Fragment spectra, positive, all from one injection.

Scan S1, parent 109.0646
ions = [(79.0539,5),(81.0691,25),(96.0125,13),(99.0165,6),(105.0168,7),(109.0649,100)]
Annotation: Ion formula C7H9O+; adduct and structure open. Observed at 3.6 min.
Assigned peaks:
- 109.0649: C7H9O+ (precursor)
- 81.0691: C6H9+ (CO lost)
- 79.0539: C6H7+ (CH2O lost)
Possible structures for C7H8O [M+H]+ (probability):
- 4-methylcyclopenta-1,3-diene-1-carbaldehyde, CC1=CC=C(C=O)C1: 0.05
- 3-methylhex-2-en-4-ynal, CC#CC(C)=CC=O: 0.05
- 3,4-dimethylcyclopenta-2,4-dien-1-one, CC1=CC(=O)C=C1C: 0.04
- none of these: 0.86

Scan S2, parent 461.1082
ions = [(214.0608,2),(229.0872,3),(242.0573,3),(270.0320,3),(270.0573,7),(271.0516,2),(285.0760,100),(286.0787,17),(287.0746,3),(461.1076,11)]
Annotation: Likely formula C22H20O11 ([M+H]+, ion C22H21O11+). Observed at 3.8 min.
Assigned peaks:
- 461.1076: C22H21O11+ (precursor)
- 285.0760: C16H13O5+ (C6H8O6 lost)

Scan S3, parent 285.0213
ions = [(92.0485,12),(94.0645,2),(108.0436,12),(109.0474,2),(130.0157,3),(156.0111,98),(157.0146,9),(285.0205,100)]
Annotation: [M+H]+ of C10H9ClN4O2S: Sulfachloropyridazine, Nc1ccc(S(=O)(=O)Nc2ccc(Cl)nn2)cc1, or an isomer much like it. Observed at 3.9 min.
Assigned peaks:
- 285.0205: C10H10ClN4O2S+ (precursor)
- 156.0111: C6H6NO2S+ (C4H4ClN3 lost)
- 92.0485: C6H6N+ (C4H4ClN3O2S lost)
Possible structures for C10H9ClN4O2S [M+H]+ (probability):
- Sulfachloropyridazine, Nc1ccc(S(=O)(=O)Nc2ccc(Cl)nn2)cc1: 0.45
- Sulfaclozine, Nc1ccc(S(=O)(=O)Nc2cncc(Cl)n2)cc1: 0.04
- none of these: 0.51

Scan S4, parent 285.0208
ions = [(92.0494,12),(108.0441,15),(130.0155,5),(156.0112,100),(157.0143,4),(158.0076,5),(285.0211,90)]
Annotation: [M+H]+ of Sulfachloropyridazine (C10H9ClN4O2S); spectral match. Nc1ccc(S(=O)(=O)Nc2ccc(Cl)nn2)cc1 Alternative with the same formula: Sulfaclozine (Nc1ccc(S(=O)(=O)Nc2cncc(Cl)n2)cc1). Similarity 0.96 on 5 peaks. Observed at 3.9 min.
Assigned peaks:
- 285.0211: C10H10ClN4O2S+ (precursor)
- 156.0112: C6H6NO2S+ (C4H4ClN3 lost)
- 108.0441: C6H6NO+ (C4H4ClN3OS lost)
- 92.0494: C6H6N+ (C4H4ClN3O2S lost)

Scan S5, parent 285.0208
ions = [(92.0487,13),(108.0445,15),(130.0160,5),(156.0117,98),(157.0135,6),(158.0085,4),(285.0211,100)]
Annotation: [M+H]+ of C10H9ClN4O2S: Sulfachloropyridazine, Nc1ccc(S(=O)(=O)Nc2ccc(Cl)nn2)cc1, or an isomer much like it. Class: Benzene and substituted derivatives. Observed at 3.9 min.
Assigned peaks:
- 285.0211: C10H10ClN4O2S+ (precursor)
- 156.0117: C6H6NO2S+ (C4H4ClN3 lost)
- 130.0160: C4H5ClN3+ (C6H5NO2S lost)
- 108.0445: C6H6NO+ (C4H4ClN3OS lost)
- 92.0487: C6H6N+ (C4H4ClN3O2S lost)
Possible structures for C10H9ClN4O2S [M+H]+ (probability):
- Sulfachloropyridazine, Nc1ccc(S(=O)(=O)Nc2ccc(Cl)nn2)cc1: 0.46
- Sulfaclozine, Nc1ccc(S(=O)(=O)Nc2cncc(Cl)n2)cc1: 0.04
- none of these: 0.50

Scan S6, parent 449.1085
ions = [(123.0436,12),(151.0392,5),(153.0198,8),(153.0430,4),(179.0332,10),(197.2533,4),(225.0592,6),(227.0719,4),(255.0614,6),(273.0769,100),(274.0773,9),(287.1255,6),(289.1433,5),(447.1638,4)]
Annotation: Ion formula C21H21O11+; adduct and structure open. Observed at 4.1 min.
Assigned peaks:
- 273.0769: C15H13O5+ (C6H8O6 lost)
- 227.0719: C14H11O3+
- 225.0592: C7H13O8+
- 179.0332: C9H7O4+
- 153.0198: C7H5O4+
- 151.0392: C8H7O3+
- 123.0436: C7H7O2+

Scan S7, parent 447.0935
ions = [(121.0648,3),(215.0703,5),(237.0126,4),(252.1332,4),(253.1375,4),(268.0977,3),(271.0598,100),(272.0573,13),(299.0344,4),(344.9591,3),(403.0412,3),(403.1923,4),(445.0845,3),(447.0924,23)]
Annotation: Ion formula C21H19O11+; adduct and structure open. Class: Flavonoids. Observed at 4.2 min.
Assigned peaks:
- 447.0924: C21H19O11+ (precursor)
- 271.0598: C15H11O5+ (C6H8O6 lost)
- 215.0703: C13H11O3+

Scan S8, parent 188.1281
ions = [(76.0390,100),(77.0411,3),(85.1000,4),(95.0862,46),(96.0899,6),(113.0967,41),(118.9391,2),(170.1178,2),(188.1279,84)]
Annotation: Likely formula C9H17NO3 ([M+H]+, ion C9H18NO3+). Class: Carboxylic acids and derivatives. Observed at 4.3 min.
Assigned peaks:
- 188.1279: C9H18NO3+ (precursor)
- 113.0967: C7H13O+ (C2H5NO2 lost)
- 95.0862: C7H11+ (C2H7NO3 lost)
- 76.0390: C2H6NO2+ (C7H12O lost)
Possible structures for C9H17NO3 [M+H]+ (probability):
- N-Heptanoylglycine, CCCCCCC(=O)NCC(=O)O: 0.08
- 4-methylhexanoylglycine, CCC(C)CCC(=O)NCC(=O)O: 0.03
- none of these: 0.89

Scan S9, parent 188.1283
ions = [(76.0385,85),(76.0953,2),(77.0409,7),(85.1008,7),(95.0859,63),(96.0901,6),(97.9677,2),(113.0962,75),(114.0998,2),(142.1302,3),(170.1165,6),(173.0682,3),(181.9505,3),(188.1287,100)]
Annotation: Likely formula C9H17NO3 ([M+H]+, ion C9H18NO3+). Observed at 4.4 min.
Assigned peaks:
- 188.1287: C9H18NO3+ (precursor)
- 170.1165: C9H16NO2+ (H2O lost)
- 113.0962: C7H13O+ (C2H5NO2 lost)
- 95.0859: C7H11+ (C2H7NO3 lost)
- 85.1008: C6H13+ (C3H5NO3 lost)
- 76.0385: C2H6NO2+ (C7H12O lost)
Possible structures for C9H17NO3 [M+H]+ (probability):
- N-Heptanoylglycine, CCCCCCC(=O)NCC(=O)O: 0.08
- 4-methylhexanoylglycine, CCC(C)CCC(=O)NCC(=O)O: 0.03
- none of these: 0.89

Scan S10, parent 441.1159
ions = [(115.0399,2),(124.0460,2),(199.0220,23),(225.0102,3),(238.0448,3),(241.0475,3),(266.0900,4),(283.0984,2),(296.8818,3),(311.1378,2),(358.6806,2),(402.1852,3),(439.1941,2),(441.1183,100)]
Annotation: Ion formula C21H22NaO9+; adduct and structure open. Observed at 4.4 min.
Assigned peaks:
- 441.1183: C21H22NaO9+ (precursor)
- 283.0984: C17H15O4+ (C4H7NaO5 lost)
- 241.0475: C12H10NaO4+
- 199.0220: C6H8NaO6+
- 115.0399: C5H7O3+

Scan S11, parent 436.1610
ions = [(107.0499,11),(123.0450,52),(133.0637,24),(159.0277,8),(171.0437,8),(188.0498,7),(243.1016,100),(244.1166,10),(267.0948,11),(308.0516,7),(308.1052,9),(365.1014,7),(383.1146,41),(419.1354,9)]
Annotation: Likely formula C21H22O9 ([M+NH4]+, ion C21H26NO9+). Observed at 4.4 min.
Assigned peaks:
- 419.1354: C21H23O9+ (NH3 lost)
- 383.1146: C21H19O7+ (2 H2O + NH3 lost)
- 365.1014: C21H17O6+ (H9NO3 lost)
- 244.1166: C11H18NO5+ (C10H8O4 lost)
- 243.1016: C15H15O3+ (C6H11NO6 lost)
- 171.0437: C11H7O2+
- 123.0450: C7H7O2+
- 107.0499: C7H7O+
Possible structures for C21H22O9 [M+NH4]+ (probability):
- Equol 7-O-glucuronide, O=C(O)C1OC(Oc2ccc3c(c2)OCC(c2ccc(O)cc2)C3)C(O)C(O)C1O: 0.26
- Equol 4'-O-glucuronide, O=C(O)C1OC(Oc2ccc(C3COc4cc(O)ccc4C3)cc2)C(O)C(O)C1O: 0.05
- none of these: 0.69

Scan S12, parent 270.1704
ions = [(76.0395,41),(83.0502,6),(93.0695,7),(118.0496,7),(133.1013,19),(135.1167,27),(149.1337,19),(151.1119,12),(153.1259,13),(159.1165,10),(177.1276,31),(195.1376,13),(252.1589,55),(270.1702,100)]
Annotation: Ion formula C14H24NO4+; adduct and structure open. Class: Carboxylic acids and derivatives. Observed at 4.4 min.
Assigned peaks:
- 270.1702: C14H24NO4+ (precursor)
- 252.1589: C14H22NO3+ (H2O lost)
- 195.1376: C12H19O2+ (C2H5NO2 lost)
- 177.1276: C12H17O+ (C2H7NO3 lost)
- 159.1165: C12H15+ (C2H9NO4 lost)
- 151.1119: C10H15O+ (C4H9NO3 lost)
- 149.1337: C11H17+ (C3H7NO4 lost)
- 135.1167: C10H15+ (C4H9NO4 lost)
- 133.1013: C10H13+ (C4H11NO4 lost)
- 118.0496: C4H8NO3+ (C10H16O lost)
- 93.0695: C7H9+ (C7H15NO4 lost)
- 83.0502: C5H7O+ (C9H17NO3 lost)
- 76.0395: C2H6NO2+ (C12H18O2 lost)
Possible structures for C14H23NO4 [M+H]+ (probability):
- CCCCCC1C(=O)CCC1CC(=O)NCC(=O)O (in silico): 0.12
- none of these: 0.88

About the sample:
Source: Mus musculus
Acquired on: Bruker impact HD (Q-TOF)
Material: urine
Time: embryonic day 17.5
Project: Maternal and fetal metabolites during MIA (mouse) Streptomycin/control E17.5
